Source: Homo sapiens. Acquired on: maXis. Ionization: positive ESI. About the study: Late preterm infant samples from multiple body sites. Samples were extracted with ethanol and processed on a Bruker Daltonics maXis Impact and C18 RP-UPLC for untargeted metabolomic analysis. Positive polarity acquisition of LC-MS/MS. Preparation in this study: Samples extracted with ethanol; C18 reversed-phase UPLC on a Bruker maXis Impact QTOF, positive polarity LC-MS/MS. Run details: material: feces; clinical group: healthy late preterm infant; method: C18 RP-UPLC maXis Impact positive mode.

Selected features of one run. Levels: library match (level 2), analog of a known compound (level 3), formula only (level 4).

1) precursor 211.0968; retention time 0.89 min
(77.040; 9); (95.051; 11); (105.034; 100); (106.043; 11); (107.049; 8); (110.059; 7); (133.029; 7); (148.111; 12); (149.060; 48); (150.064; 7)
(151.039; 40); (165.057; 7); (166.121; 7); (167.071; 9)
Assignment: Fragment formulas: 151.039 C8H7O3+, 149.060 C9H9O2+, 105.034 C7H5O+. C11H15O4+; most likely C11H14O4 as [M+H]+. No structure assigned. Class: Benzene and substituted derivatives. Estimated probability 0.92.
Structure candidates for C11H14O4 [M+H]+, most likely first: 2-(2-Hydroxyethoxy)ethyl benzoate, O=C(OCCOCCO)c1ccccc1 0.62; something else 0.38

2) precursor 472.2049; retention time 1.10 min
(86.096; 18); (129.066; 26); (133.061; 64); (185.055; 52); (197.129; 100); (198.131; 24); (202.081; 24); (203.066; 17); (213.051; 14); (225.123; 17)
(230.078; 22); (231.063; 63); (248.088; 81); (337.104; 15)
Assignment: Assigned ions: 248.088 C8H14N3O6+, 197.129 C10H17N2O2+. C19H30N5O9+; most likely C19H29N5O9 as [M+H]+. No structure assigned. Estimated probability 0.94.

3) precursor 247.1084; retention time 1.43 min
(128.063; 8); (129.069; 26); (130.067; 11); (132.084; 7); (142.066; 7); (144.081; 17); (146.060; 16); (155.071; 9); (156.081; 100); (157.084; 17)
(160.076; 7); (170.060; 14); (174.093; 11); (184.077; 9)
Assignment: Assigned ions: 156.081 C11H10N+, 129.069 C10H9+. C13H15N2O3+; most likely C13H14N2O3 as [M+H]+. No structure assigned. Estimated probability 0.99.
Structure candidates for C13H14N2O3 [M+H]+, most likely first: O=C(O)C1Cc2c([nH]c3ccccc23)C(CO)N1 0.38; 3-(2-acetyl-1H-indol-3-yl)-2-aminopropanoic acid, CC(=O)c1[nH]c2ccccc2c1CC(N)C(=O)O 0.04; 3-(3-acetylindol-3-yl)-2-aminopropanoic acid, CC(=O)C1(CC(N)C(=O)O)C=Nc2ccccc21 0.03; something else 0.55

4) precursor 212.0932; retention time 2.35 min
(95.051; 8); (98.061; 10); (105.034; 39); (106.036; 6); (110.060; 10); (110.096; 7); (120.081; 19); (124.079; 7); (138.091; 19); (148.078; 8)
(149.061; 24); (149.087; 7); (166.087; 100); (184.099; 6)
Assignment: Main product ions: 166.087 C9H12NO2+, 149.061 C9H9O2+, 138.091 C8H12NO+, 120.081 C8H10N+, 105.034 C7H5O+, 98.061 C5H8NO+. The ion is C10H14NO4+. Estimated probability 0.92.

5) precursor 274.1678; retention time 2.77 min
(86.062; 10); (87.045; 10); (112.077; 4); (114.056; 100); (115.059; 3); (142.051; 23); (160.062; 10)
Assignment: C13H24NO5+; most likely C13H23NO5 as [M+H]+. No structure assigned. Class: Carboxylic acids and derivatives. Estimated probability 0.96.
Structure candidates for C13H23NO5 [M+H]+, most likely first: CCCCCC(=O)CC(NCCCC(=O)O)C(=O)O (in silico) 0.21; something else 0.79

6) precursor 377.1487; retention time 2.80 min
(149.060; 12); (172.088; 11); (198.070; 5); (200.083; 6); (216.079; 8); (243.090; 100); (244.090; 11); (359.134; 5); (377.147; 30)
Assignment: Level 3: C17H20N4O6 | [M+H]+ | Riboflavin or isomer | Cc1cc2nc3c(=O)[nH]c(=O)nc-3n(CC(O)C(O)C(O)CO)c2cc1C

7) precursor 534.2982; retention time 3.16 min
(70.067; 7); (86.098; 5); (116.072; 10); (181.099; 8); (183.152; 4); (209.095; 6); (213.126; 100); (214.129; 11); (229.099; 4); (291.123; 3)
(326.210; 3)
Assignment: Fragments: 181.099 C9H13N2O2+, 116.072 C5H10NO2+. C26H40N5O7+; most likely C26H39N5O7 as [M+H]+. No structure assigned. Estimated probability 0.95.

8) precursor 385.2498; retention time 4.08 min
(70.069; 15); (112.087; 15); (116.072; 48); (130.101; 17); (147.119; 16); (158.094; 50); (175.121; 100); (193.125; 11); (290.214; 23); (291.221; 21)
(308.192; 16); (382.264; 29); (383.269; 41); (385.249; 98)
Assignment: Assigned ions: 147.119 C11H15+, 116.072 C5H10NO2+, 112.087 C5H10N3+. C18H33N4O5+; most likely C18H32N4O5 as [M+H]+. No structure assigned. Class: Carboxylic acids and derivatives. Estimated probability 0.94.

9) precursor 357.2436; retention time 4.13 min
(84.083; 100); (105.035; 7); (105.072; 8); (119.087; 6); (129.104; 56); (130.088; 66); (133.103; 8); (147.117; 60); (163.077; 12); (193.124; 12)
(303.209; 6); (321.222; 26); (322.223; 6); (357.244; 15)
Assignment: Fragments: 147.117 C11H15+, 130.088 C6H12NO2+, 129.104 C6H13N2O+, 84.083 C5H10N+. C18H33N2O5+; most likely C18H32N2O5 as [M+H]+. No structure assigned. Class: Carboxylic acids and derivatives. Estimated probability 0.97.

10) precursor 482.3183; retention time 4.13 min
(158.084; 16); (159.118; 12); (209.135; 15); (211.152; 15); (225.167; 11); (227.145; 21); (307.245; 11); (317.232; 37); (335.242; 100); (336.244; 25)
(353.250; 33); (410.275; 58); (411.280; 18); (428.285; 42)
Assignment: C26H44NO7+; most likely C26H43NO7 as [M+H]+. No structure assigned. Estimated probability 0.97.
Structure candidates for C26H43NO7 [M+H]+, most likely first: CC(CCC(=O)NCC(=O)O)C1CCC2C3C(O)CC4C(O)C(O)CCC4(C)C3CC(O)C12C 0.06; CC(CCC(=O)NCC(=O)O)C1CCC2C3C(O)C(O)C4CC(O)CCC4(C)C3CC(O)C12C (in silico) 0.05; CC(CCC(=O)NCC(=O)O)C1CCC2C3C(O)CC4CC(O)CC(O)C4(C)C3CC(O)C12C (in silico) 0.03; something else 0.86

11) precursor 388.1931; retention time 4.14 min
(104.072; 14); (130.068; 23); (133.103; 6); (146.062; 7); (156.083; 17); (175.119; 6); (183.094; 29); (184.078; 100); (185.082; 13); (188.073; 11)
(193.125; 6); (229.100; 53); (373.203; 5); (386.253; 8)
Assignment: Fragments: 184.078 C12H10NO+, 183.094 C12H11N2+, 156.083 C11H10N+, 104.072 C4H10NO2+. C20H26N3O5+; most likely C20H25N3O5 as [M+H]+. No structure assigned. Estimated probability 0.93.
Structure candidates for C20H25N3O5 [M+H]+, most likely first: CC(C)CC(NC(=O)C1(C)NC(C(=O)O)Cc2c1[nH]c1ccccc21)C(=O)O (in silico) 0.08; CCC(C)C(NC(=O)C1(C)NC(C(=O)O)Cc2c1[nH]c1ccccc21)C(=O)O (in silico) 0.03; something else 0.89

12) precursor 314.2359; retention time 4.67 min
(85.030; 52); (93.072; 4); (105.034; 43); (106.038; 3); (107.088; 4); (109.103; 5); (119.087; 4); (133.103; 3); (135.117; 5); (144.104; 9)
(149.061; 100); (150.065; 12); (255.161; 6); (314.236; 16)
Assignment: The ion is C17H32NO4+. Estimated probability 0.93.

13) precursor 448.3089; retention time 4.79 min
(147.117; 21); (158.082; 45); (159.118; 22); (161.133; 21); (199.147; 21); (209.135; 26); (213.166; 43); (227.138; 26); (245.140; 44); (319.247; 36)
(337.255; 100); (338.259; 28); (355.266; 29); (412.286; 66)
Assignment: Main product ions: 412.286 C26H38NO3+, 337.255 C24H33O+. The ion is C26H42NO5+. Estimated probability 1.00.

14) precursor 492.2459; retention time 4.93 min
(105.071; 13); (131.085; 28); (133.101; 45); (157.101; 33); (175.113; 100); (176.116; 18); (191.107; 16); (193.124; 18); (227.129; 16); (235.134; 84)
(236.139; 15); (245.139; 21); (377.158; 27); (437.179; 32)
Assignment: C22H38NO11+; most likely C22H34O11 as [M+NH4]+. No structure assigned. Estimated probability 0.96.

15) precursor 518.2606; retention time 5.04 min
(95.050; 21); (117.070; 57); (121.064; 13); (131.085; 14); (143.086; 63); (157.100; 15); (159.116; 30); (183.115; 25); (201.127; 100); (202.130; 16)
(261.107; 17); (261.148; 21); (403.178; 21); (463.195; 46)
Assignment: Peaks explained: 261.148 C16H21O3+, 201.127 C14H17O+, 183.115 C14H15+, 159.116 C12H15+, 143.086 C11H11+, 117.070 C9H9+. C24H40NO11+; most likely C24H36O11 as [M+NH4]+. No structure assigned. Estimated probability 0.92.

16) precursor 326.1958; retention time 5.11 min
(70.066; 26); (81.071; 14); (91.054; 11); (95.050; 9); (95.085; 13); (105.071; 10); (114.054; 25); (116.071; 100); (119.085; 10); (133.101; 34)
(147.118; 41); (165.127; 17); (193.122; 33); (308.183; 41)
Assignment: Fragments: 308.183 C17H26NO4+, 193.122 C12H17O2+, 147.118 C11H15+, 133.101 C10H13+, 116.071 C5H10NO2+, 70.066 C4H8N+. C17H28NO5+; most likely C17H27NO5 as [M+H]+. No structure assigned. Class: Carboxylic acids and derivatives. Estimated probability 0.91.

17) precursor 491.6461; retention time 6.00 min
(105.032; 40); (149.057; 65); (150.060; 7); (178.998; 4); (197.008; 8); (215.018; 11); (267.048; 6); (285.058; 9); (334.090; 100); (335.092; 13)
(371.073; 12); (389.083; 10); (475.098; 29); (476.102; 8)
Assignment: Not annotated.

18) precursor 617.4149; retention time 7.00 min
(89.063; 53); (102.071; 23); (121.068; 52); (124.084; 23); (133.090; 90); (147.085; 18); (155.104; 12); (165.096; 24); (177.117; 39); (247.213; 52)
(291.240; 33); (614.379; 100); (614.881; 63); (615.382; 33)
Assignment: Unknown.

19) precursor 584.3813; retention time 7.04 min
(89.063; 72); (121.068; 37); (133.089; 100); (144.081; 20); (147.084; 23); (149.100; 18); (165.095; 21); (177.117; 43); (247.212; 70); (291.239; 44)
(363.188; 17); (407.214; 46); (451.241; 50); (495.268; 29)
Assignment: No annotation.

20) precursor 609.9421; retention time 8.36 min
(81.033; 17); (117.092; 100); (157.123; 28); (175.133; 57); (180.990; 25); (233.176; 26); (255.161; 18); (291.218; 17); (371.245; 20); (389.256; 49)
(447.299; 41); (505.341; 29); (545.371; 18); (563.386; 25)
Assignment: Not annotated.

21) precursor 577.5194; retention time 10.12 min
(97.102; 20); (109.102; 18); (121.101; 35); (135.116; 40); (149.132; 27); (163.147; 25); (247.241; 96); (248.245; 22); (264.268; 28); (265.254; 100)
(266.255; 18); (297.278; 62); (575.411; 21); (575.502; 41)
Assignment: Main product ions: 297.278 C19H37O2+, 265.254 C18H33O+, 247.241 C18H31+. The ion is C37H69O4+. Class: Fatty Acyls. Estimated probability 0.99.

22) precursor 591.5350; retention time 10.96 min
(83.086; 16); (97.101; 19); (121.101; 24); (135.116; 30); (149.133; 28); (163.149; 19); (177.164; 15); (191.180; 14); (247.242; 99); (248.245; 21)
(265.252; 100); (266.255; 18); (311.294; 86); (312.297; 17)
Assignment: Assigned ions: 311.294 C20H39O2+, 265.252 C18H33O+, 247.242 C18H31+, 135.116 C10H15+. The ion is C38H71O4+. Class: Fatty Acyls. Estimated probability 0.94.

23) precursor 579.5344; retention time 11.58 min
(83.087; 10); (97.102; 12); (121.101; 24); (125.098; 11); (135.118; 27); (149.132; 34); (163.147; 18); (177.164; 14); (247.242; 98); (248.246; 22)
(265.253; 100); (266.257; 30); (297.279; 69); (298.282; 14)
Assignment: Tentative composition C37H71O4+. Estimated probability 0.61.
